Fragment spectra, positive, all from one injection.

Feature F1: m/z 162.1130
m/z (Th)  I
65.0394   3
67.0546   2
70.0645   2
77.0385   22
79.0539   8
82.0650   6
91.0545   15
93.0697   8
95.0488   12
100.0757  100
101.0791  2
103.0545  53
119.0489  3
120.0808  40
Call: The ion is C7H16NO3+. Confidence 0.94. Retention 0.8 min.
Peaks:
- 77.0385 C6H5+ (loss of CH11NO3)
- 79.0539 C6H7+ (loss of CH9NO3)
- 82.0650 C5H8N+ (loss of C2H8O3)
- 91.0545 C7H7+ (loss of H9NO3)
- 95.0488 C6H7O+ (loss of CH9NO2)
- 100.0757 C5H10NO+ (loss of C2H6O2)

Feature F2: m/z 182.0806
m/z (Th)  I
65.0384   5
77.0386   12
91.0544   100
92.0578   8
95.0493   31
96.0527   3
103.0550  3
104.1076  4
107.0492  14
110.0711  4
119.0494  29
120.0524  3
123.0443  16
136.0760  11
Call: C9H11NO3, seen as [M+H]+. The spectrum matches Tyrosine, NC(Cc1ccc(O)cc1)C(=O)O (MSI level 2). (Carboxylic acids and derivatives). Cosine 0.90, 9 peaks. Retention 0.8 min.
Peaks:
- 65.0384 C5H5+
- 77.0386 C6H5+ phenyl
- 91.0544 C7H7+ benzyl/tropylium
- 95.0493 C6H7O+ from *c1ccc(O)cc1
- 103.0550 C8H7+ (loss of CH5NO3)
- 107.0492 C7H7O+ hydroxybenzyl
- 119.0494 C8H7O+ (loss of CH5NO2)
- 123.0443 C7H7O2+ (loss of C2H5NO)
- 136.0760 C8H10NO+ tyrosine immonium

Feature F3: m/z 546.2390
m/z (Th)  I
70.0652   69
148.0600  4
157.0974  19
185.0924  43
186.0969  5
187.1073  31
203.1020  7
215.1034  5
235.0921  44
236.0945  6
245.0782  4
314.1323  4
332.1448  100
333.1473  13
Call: Likely formula C22H35N5O11 ([M+H]+, ion C22H36N5O11+). Likely class: Polypeptides. Confidence 0.98. Retention 1.0 min.
Peaks:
- 70.0652 C4H8N+
- 157.0974 C7H13N2O2+
- 185.0924 C8H13N2O3+
- 215.1034 C9H15N2O4+
- 314.1323 C8H20N5O8+
Candidates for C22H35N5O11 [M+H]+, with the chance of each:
- CC(C)C(NC(=O)C(N)CC(=O)O)C(=O)N1CCCC1C(=O)NC(CO)C(=O)NC(CCC(=O)O)C(=O)O (in silico): 22%
- other: 78%

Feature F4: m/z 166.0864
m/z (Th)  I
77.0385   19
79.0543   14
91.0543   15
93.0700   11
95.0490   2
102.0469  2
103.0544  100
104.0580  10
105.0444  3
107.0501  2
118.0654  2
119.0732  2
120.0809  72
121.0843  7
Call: Neutral formula C9H11NO2 ([M+H]+); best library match Phenylalanine, SMILES NC(Cc1ccccc1)C(=O)O. Belongs to Organic acids and derivatives > Carboxylic acids and derivatives. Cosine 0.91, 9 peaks. Retention 1.1 min.
Peaks:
- 77.0385 C6H5+ phenyl
- 79.0543 C6H7+ from *c1ccccc1
- 91.0543 C7H7+ benzyl/tropylium
- 93.0700 C7H9+ from *Cc1ccccc1
- 103.0544 C8H7+ (loss of CH5NO2)
- 107.0501 C7H7O+ (loss of C2H5NO)
- 118.0654 C8H8N+ (loss of CH4O2)
- 120.0809 C8H10N+ phenylalanine immonium

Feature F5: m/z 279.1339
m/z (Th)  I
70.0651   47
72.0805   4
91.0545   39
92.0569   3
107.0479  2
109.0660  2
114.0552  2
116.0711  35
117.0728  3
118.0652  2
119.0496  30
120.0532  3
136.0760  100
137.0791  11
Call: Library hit: tyrosyl-proline; C14H18N2O4; [M+H]+; NC(Cc1ccc(O)cc1)C(=O)N1CCCC1C(=O)O. Belongs to Organic acids and derivatives > Carboxylic acids and derivatives. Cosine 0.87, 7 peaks. Retention 1.1 min.
Peaks:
- 70.0651 C4H8N+ pyrrolinium (proline/pyrrolidine immonium)
- 91.0545 C7H7+ benzyl/tropylium
- 114.0552 C5H8NO2+ from *N1CCCC1C(=O)O
- 116.0711 C5H10NO2+ from *N1CCCC1C(=O)O
- 118.0652 C8H8N+
- 119.0496 C8H7O+
- 136.0760 C8H10NO+ tyrosine immonium

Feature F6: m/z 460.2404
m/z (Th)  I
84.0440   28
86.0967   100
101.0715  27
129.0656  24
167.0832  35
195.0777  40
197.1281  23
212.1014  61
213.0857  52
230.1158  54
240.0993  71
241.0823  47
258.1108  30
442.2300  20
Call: Likely formula C19H33N5O8 ([M+H]+, ion C19H34N5O8+). Likely class: Polypeptides. Confidence 0.94. Retention 1.4 min.
Peaks:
- 84.0440 C4H6NO+
- 86.0967 C5H12N+
- 101.0715 C4H9N2O+
- 129.0656 C5H9N2O2+
- 167.0832 C8H11N2O2+
- 195.0777 C9H11N2O3+
- 197.1281 C10H17N2O2+
- 240.0993 C10H14N3O4+
- 241.0823 C10H13N2O5+
- 442.2300 C19H32N5O7+ (loss of H2O)

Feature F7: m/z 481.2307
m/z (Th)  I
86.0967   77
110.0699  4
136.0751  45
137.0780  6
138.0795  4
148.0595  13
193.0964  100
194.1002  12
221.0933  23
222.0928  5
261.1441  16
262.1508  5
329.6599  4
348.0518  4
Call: Likely formula C22H32N4O8 ([M+H]+, ion C22H33N4O8+). Confidence 0.91. Retention 2.7 min.
Peaks:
- 86.0967 C5H12N+
- 193.0964 C10H13N2O2+
- 221.0933 C11H13N2O3+
- 222.0928 C15H12NO+
- 261.1441 C11H21N2O5+
Candidates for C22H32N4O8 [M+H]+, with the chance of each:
- CC(C)CC(NC(=O)C(Cc1ccc(O)cc1)NC(=O)CN)C(=O)NC(CCC(=O)O)C(=O)O (in silico): 17%
- other: 83%

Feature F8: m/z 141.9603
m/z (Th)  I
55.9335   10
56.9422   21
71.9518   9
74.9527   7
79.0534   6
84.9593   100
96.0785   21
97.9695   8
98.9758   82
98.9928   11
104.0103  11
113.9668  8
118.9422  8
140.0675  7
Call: No annotation. Retention 3.0 min.

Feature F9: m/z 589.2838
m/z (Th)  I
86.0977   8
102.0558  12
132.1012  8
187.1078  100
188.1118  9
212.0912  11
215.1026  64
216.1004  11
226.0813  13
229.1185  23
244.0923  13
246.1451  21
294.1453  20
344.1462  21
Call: Likely formula C24H40N6O11 ([M+H]+, ion C24H41N6O11+). Confidence 0.95. Retention 3.3 min.
Peaks:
- 86.0977 C5H12N+
- 102.0558 C4H8NO2+
- 187.1078 C8H15N2O3+
- 215.1026 C9H15N2O4+
- 229.1185 C10H17N2O4+
- 246.1451 C10H20N3O4+
- 294.1453 C14H20N3O4+
- 344.1462 C14H22N3O7+
Candidates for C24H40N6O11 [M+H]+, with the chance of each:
- CC(C)CC(NC(=O)C(CC(N)=O)NC(=O)C(CCC(=O)O)NC(=O)C(NC(=O)C(N)CC(=O)O)C(C)C)C(=O)O (in silico): 7%
- CCC(C)C(NC(=O)C(CC(N)=O)NC(=O)C(CCC(=O)O)NC(=O)C(NC(=O)C(N)CC(=O)O)C(C)C)C(=O)O (in silico): 4%
- other: 89%

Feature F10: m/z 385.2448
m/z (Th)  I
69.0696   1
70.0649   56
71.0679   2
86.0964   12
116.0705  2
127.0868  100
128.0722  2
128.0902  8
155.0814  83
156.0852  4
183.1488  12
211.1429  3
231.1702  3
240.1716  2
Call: Likely formula C18H32N4O5 ([M+H]+, ion C18H33N4O5+). Confidence 0.98. Retention 3.5 min.
Peaks:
- 70.0649 C4H8N+
- 86.0964 C5H12N+
- 127.0868 C6H11N2O+
- 155.0814 C7H11N2O2+
- 183.1488 C10H19N2O+
Candidates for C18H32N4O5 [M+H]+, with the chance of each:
- CCC(C)C(NC(=O)C1CCCN1C(=O)CN)C(=O)NC(C(=O)O)C(C)C (in silico): 13%
- CC(C)CC(NC(=O)C1CCCN1C(=O)CN)C(=O)NC(C(=O)O)C(C)C (in silico): 3%
- other: 84%

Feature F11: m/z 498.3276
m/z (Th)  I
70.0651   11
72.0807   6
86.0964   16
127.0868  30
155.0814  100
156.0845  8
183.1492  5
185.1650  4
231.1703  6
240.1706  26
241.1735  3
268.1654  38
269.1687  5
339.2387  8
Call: Likely formula C24H43N5O6 ([M+H]+, ion C24H44N5O6+). Likely class: Polypeptides. Confidence 0.99. Retention 4.6 min.
Peaks:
- 70.0651 C4H8N+
- 72.0807 C4H10N+
- 86.0964 C5H12N+
- 127.0868 C6H11N2O+
- 155.0814 C7H11N2O2+
- 183.1492 C10H19N2O+
- 231.1703 C11H23N2O3+
- 240.1706 C12H22N3O2+
- 268.1654 C13H22N3O3+
- 339.2387 C17H31N4O3+

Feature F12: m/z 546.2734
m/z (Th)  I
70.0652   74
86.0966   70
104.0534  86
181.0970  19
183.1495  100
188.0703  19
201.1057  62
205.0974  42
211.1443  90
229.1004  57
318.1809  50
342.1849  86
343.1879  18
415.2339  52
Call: Likely formula C27H39N5O5S ([M+H]+, ion C27H40N5O5S+). Confidence 0.99. Retention 5.0 min.
Peaks:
- 70.0652 C4H8N+
- 86.0966 C5H12N+
- 104.0534 C4H10NS+
- 181.0970 C9H13N2O2+
- 183.1495 C10H19N2O+
- 188.0703 C11H10NO2+
- 201.1057 C9H17N2OS+
- 205.0974 C11H13N2O2+
- 211.1443 C11H19N2O2+
- 318.1809 C17H24N3O3+
Candidates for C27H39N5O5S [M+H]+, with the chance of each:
- CSCCC(N)C(=O)N1CCCC1C(=O)NC(CC(C)C)C(=O)NC(Cc1c[nH]c2ccccc12)C(=O)O (in silico): 8%
- CCC(C)C(NC(=O)C1CCCN1C(=O)C(N)CCSC)C(=O)NC(Cc1c[nH]c2ccccc12)C(=O)O (in silico): 6%
- other: 86%

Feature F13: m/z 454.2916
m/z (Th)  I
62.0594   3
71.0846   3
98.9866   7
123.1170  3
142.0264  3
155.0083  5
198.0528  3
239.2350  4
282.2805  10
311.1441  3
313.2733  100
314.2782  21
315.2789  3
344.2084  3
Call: Level 3: LPE 16:0 | C21H44NO7P | [M+H]+. Retention 8.4 min.
Peaks:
- 282.2805 C18H36NO+
- 313.2733 C19H37O3+

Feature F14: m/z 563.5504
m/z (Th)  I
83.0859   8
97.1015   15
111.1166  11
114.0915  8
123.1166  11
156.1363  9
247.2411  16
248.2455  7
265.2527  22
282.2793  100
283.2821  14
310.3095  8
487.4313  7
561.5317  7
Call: The ion is C36H71N2O2+. Likely class: Fatty Acyls. Confidence 1.00. Retention 10.4 min.
Peaks:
- 83.0859 C6H11+
- 97.1015 C7H13+
- 111.1166 C8H15+
- 114.0915 C6H12NO+
- 123.1166 C9H15+
- 247.2411 C18H31+
- 265.2527 C18H33O+
- 282.2793 C18H36NO+
- 310.3095 C20H40NO+

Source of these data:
Species: Penicillium atramentosum
Mass spectrometer: impact
Strain: RS17
Medium: cheese curd agar
Treatment: monoculture (no partner)
Dataset: Fungi IKproject pooledbiologicalreplicates MS2
Tags: fungi
